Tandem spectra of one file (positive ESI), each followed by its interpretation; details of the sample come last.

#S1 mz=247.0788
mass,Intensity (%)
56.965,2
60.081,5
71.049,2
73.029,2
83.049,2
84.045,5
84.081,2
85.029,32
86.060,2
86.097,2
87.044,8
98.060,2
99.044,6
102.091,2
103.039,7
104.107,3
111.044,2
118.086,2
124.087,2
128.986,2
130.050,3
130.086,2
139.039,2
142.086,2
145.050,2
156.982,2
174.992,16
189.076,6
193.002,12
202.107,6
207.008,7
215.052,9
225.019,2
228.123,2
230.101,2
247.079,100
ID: C8H16NaO7+; most likely C8H16O7 as [M+Na]+. No structure assigned. Elutes at 0.4 min.
Candidates for C8H16O7 [M+Na]+, with the chance of each: 2-(1,2-dihydroxyethyl)-6-methoxyoxane-3,4,5-triol, COC1OC(C(O)CO)C(O)C(O)C1O: 0.10 | 2-(hydroxymethyl)-2,6-dimethoxyoxane-3,4,5-triol, COC1OC(CO)(OC)C(O)C(O)C1O: 0.07 | other: 0.83
Peak formulas, by exact mass: 247.079: C8H16NaO7+ (precursor) | 215.052: C7H12NaO6+ (CH4O lost) | 189.076: C8H13O5+ (H3NaO2 lost) | 145.050: C6H9O4+ (C2H7NaO3 lost) | 139.039: C7H7O3+ (CH9NaO4 lost) | 111.044: C6H7O2+ (C2H9NaO5 lost) | 103.039: C4H7O3+ (C4H9NaO4 lost) | 99.044: C5H7O2+ (C3H9NaO5 lost) | 87.044: C4H7O2+ (C4H9NaO5 lost) | 85.029: C4H5O2+ (C4H11NaO5 lost) | 83.049: C5H7O+ (C3H9NaO6 lost) | 73.029: C3H5O2+ (C5H11NaO5 lost) | 71.049: C4H7O+ (C4H9NaO6 lost)

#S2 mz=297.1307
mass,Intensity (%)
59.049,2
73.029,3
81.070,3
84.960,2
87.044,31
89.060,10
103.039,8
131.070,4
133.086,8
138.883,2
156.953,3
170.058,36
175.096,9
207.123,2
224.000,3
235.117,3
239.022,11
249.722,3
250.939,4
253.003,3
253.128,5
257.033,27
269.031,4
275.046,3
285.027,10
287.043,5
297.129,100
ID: Ion formula C13H22NaO6+; adduct and structure open. This ion alone may not settle the call. Elutes at 1.0 min.
Peak formulas, by exact mass: 297.129: C13H22NaO6+ (precursor) | 235.117: C10H19O6+ (C3H3Na lost) | 207.123: C9H19O5+ (C4H3NaO lost) | 175.096: C8H15O4+ (C5H7NaO2 lost) | 170.058: C8H10O4+• | 133.086: C6H13O3+ (C7H9NaO3 lost) | 131.070: C6H11O3+ (C7H11NaO3 lost) | 103.039: C4H7O3+ (C9H15NaO3 lost) | 89.060: C4H9O2+ | 87.044: C4H7O2+ | 81.070: C6H9+ | 73.029: C3H5O2+ | 59.049: C3H7O+

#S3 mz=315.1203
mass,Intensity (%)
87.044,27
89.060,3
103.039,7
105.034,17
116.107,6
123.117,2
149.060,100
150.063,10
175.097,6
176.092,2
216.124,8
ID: Ion formula C16H20NaO5+; adduct and structure open. This ion alone may not settle the call. Elutes at 1.5 min.
Peak formulas, by exact mass: 175.097: C8H15O4+ (C8H5NaO lost) | 149.060: C9H9O2+ (C7H11NaO3 lost) | 105.034: C7H5O+ | 103.039: C4H7O3+ | 87.044: C4H7O2+

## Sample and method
Organism: Homo sapiens
Acquired on: Q Exactive
Time: day 7
Method: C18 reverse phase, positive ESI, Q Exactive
Extract: ethanol-water (9:1)
Material: oral cavity swab
